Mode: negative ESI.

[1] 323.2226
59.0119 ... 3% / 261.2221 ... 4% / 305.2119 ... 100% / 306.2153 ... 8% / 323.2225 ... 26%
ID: Ion formula C19H31O4-; adduct and structure open. Estimated probability 1.00. Collision energy 27.5.
Peak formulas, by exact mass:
- 261.2221 C18H29O-
- 305.2119 C19H29O3-
- 323.2225 precursor

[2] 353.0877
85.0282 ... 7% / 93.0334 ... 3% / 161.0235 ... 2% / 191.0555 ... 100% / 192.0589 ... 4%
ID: Chlorogenic Acid, O=C(C=Cc1ccc(O)c(O)c1)OC1CC(O)(C(=O)O)CC(O)C1O; C16H18O9, [M-H]-. No standard was run. Class: Organooxygen compounds. Estimated probability 0.90. Collision energy 27.5.
Chance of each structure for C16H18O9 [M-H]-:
- Chlorogenic Acid, O=C(C=Cc1ccc(O)c(O)c1)OC1CC(O)(C(=O)O)CC(O)C1O 0.90
- none of these 0.10
Peak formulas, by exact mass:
- 191.0555 C7H11O6- quinate

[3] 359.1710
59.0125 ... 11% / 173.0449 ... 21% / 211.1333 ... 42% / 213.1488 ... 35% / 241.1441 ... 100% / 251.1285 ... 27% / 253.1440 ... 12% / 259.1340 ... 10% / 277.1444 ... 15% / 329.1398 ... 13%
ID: Ion C17H27O8-, likely [M-H]- of C17H28O8; structure open. Estimated probability 0.90. Collision energy 27.5.
Peak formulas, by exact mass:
- 173.0449 C7H9O5-
- 211.1333 C12H19O3-
- 213.1488 C12H21O3-
- 241.1441 C13H21O4-
- 251.1285 C14H19O4-
- 253.1440 C14H21O4-
- 259.1340 C16H19O3-
- 277.1444 C16H21O4-

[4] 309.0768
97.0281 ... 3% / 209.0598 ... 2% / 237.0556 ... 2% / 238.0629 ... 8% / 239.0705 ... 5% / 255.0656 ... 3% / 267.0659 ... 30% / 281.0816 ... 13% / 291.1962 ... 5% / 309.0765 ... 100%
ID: Ion C18H13O5-, likely [M-H]- of C18H14O5; structure open. Estimated probability 0.98. Collision energy 27.5.
Peak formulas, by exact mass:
- 237.0556 C15H9O3-
- 238.0629 C15H10O3-•
- 255.0656 C15H11O4-
- 267.0659 C16H11O4-
- 281.0816 C17H13O4-
- 309.0765 precursor

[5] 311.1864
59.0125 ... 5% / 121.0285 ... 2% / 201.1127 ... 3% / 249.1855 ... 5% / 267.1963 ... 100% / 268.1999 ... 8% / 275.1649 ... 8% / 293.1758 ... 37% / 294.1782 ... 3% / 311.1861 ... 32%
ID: Ion C17H27O5-, likely [M-H]- of C17H28O5; structure open. Estimated probability 0.98. Collision energy 27.5.
Chance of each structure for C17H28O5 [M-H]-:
- 11-(2-hydroxy-3,4-dimethyl-5-oxofuran-2-yl)undecanoic acid, CC1=C(C)C(O)(CCCCCCCCCCC(=O)O)OC1=O 0.35
- none of these 0.65
Peak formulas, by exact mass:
- 249.1855 C16H25O2-
- 267.1963 C16H27O3-
- 275.1649 C17H23O3-
- 293.1758 C17H25O4-
- 311.1861 precursor

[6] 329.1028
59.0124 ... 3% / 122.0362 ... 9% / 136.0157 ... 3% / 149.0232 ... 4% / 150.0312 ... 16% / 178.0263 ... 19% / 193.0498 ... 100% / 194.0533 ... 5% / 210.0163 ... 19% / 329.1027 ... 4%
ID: Ion C18H17O6-, likely [M-H]- of C18H18O6; structure open. Estimated probability 0.99. Collision energy 27.5.
Peak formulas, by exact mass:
- 193.0498 C10H9O4-
- 210.0163 C9H6O6-•
- 329.1027 precursor

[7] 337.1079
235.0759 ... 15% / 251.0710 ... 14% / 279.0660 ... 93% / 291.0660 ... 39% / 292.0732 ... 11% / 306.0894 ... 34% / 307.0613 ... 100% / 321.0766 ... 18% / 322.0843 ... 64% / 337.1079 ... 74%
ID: Ion C20H17O5-, likely [M-H]- of C20H18O5; structure open. Estimated probability 0.99. Collision energy 27.5.
Peak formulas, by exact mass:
- 235.0759 C16H11O2-
- 251.0710 C16H11O3-
- 279.0660 C17H11O4-
- 291.0660 C18H11O4-
- 306.0894 C19H14O4-•
- 307.0613 C18H11O5-
- 321.0766 C19H13O5-
- 322.0843 C19H14O5-•
- 337.1079 precursor

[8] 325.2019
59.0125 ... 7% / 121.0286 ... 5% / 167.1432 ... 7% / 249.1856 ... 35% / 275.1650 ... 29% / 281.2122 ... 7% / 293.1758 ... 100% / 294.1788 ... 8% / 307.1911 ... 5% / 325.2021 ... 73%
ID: Ion C18H29O5-, likely [M-H]- of C18H30O5; structure open. Estimated probability 0.99. Collision energy 27.5.
Chance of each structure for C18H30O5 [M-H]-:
- 11-(2-methoxy-3,4-dimethyl-5-oxofuran-2-yl)undecanoic acid, COC1(CCCCCCCCCCC(=O)O)OC(=O)C(C)=C1C 0.19
- COC(=O)CCCCCCCCCCC1(O)OC(=O)C(C)=C1C 0.05
- CCC=C(C)C=CCCCC1(OC)CC(C)C(CC(=O)O)OO1 0.03
- none of these 0.73
Peak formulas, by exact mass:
- 121.0286 C7H5O2-
- 249.1856 C16H25O2-
- 275.1650 C17H23O3-
- 281.2122 C17H29O3-
- 293.1758 C17H25O4-
- 307.1911 C18H27O4-
- 325.2021 precursor

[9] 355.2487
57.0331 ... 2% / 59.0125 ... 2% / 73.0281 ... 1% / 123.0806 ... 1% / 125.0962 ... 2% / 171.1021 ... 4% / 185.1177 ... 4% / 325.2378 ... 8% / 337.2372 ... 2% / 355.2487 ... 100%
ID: Ion C20H35O5-, likely [M-H]- of C20H36O5; structure open. Estimated probability 0.94. Collision energy 27.5.
Peak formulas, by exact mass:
- 171.1021 C9H15O3-
- 185.1177 C10H17O3-
- 325.2378 C19H33O4-
- 355.2487 precursor

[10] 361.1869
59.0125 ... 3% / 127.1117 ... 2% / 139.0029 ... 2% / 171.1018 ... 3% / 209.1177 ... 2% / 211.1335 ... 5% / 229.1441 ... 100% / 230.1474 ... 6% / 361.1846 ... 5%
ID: Ion C17H29O8-, likely [M-H]- of C17H30O8; structure open. Estimated probability 0.92. Collision energy 27.5.
Peak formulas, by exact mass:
- 211.1335 C12H19O3-
- 229.1441 C12H21O4-
- 361.1846 precursor

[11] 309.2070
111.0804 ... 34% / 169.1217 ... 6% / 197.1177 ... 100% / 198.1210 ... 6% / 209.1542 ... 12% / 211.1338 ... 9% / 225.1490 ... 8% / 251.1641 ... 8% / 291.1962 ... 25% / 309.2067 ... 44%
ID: Ion formula C18H29O4-; adduct and structure open. Estimated probability 1.00. Collision energy 27.5.
Peak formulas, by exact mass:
- 197.1177 C11H17O3-
- 209.1542 C13H21O2-
- 211.1338 C12H19O3-
- 225.1490 C13H21O3-
- 291.1962 C18H27O3-
- 309.2067 precursor

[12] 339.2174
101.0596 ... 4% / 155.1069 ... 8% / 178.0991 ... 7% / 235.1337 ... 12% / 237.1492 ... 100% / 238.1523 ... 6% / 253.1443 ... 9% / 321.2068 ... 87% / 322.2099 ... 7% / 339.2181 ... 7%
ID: Ion C19H31O5-, likely [M-H]- of C19H32O5; structure open. Estimated probability 0.99. Collision energy 27.5.
Peak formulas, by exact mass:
- 235.1337 C14H19O3-
- 237.1492 C14H21O3-
- 253.1443 C14H21O4-
- 321.2068 C19H29O4-
- 339.2181 precursor

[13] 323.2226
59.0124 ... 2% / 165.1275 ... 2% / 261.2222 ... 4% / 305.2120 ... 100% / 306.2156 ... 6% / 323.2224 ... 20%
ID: Ion formula C19H31O4-; adduct and structure open. Estimated probability 1.00. Collision energy 27.5.
Peak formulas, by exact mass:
- 261.2222 C18H29O-
- 305.2120 C19H29O3-
- 323.2224 precursor

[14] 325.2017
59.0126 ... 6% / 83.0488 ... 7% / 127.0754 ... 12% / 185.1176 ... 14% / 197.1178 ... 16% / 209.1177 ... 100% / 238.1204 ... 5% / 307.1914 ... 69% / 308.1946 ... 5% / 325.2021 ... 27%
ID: Ion C18H29O5-, likely [M-H]- of C18H30O5; structure open. Estimated probability 0.99. Collision energy 27.5.
Peak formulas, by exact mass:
- 185.1176 C10H17O3-
- 197.1178 C11H17O3-
- 209.1177 C12H17O3-
- 307.1914 C18H27O4-
- 325.2021 precursor

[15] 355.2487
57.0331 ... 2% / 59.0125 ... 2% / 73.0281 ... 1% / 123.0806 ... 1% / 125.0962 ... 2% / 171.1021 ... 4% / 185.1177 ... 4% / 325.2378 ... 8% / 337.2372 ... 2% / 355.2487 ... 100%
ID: Ion C20H35O5-, likely [M-H]- of C20H36O5; structure open. Estimated probability 0.94. Collision energy 27.5.
Peak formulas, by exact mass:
- 171.1021 C9H15O3-
- 185.1177 C10H17O3-
- 325.2378 C19H33O4-
- 355.2487 precursor

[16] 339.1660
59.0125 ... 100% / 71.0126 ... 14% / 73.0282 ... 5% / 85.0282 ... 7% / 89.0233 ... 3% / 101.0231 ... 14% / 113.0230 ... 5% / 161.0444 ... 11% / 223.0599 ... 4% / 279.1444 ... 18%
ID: No annotation. Collision energy 27.5.

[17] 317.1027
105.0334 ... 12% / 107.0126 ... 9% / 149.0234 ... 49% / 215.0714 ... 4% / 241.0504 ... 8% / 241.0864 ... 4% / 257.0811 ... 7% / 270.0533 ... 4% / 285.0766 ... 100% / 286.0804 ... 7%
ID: Ion C17H17O6-, likely [M-H]- of C17H18O6; structure open. Estimated probability 0.94. Collision energy 27.5.
Peak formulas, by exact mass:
- 215.0714 C13H11O3-
- 241.0504 C14H9O4-
- 241.0864 C15H13O3-
- 285.0766 C16H13O5-

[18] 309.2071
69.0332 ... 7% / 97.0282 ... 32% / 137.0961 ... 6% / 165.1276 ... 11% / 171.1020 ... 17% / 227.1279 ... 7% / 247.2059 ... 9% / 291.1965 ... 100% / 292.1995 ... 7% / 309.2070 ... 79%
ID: Ion formula C18H29O4-; adduct and structure open. Estimated probability 1.00. Collision energy 27.5.
Peak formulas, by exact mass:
- 171.1020 C9H15O3-
- 291.1965 C18H27O3-
- 309.2070 precursor

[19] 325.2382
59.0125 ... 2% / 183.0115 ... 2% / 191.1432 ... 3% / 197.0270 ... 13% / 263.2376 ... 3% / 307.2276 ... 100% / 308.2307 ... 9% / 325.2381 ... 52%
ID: Ion formula C19H33O4-; adduct and structure open. Estimated probability 1.00. Collision energy 27.5.
Peak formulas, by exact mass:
- 307.2276 C19H31O3-
- 325.2381 precursor

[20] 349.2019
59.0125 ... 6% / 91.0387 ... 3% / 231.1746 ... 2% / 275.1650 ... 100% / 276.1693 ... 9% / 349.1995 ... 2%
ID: Ion formula C20H29O5-; adduct and structure open. Estimated probability 0.98. Collision energy 27.5.
Peak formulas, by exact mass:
- 275.1650 C17H23O3-
- 349.1995 precursor

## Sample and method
Source given for the study: Hemerocallis fulva
MS platform: Q Exactive
Project: Reference metabolome of Hemerocallis fulva, several tissues, redundant spectra removed
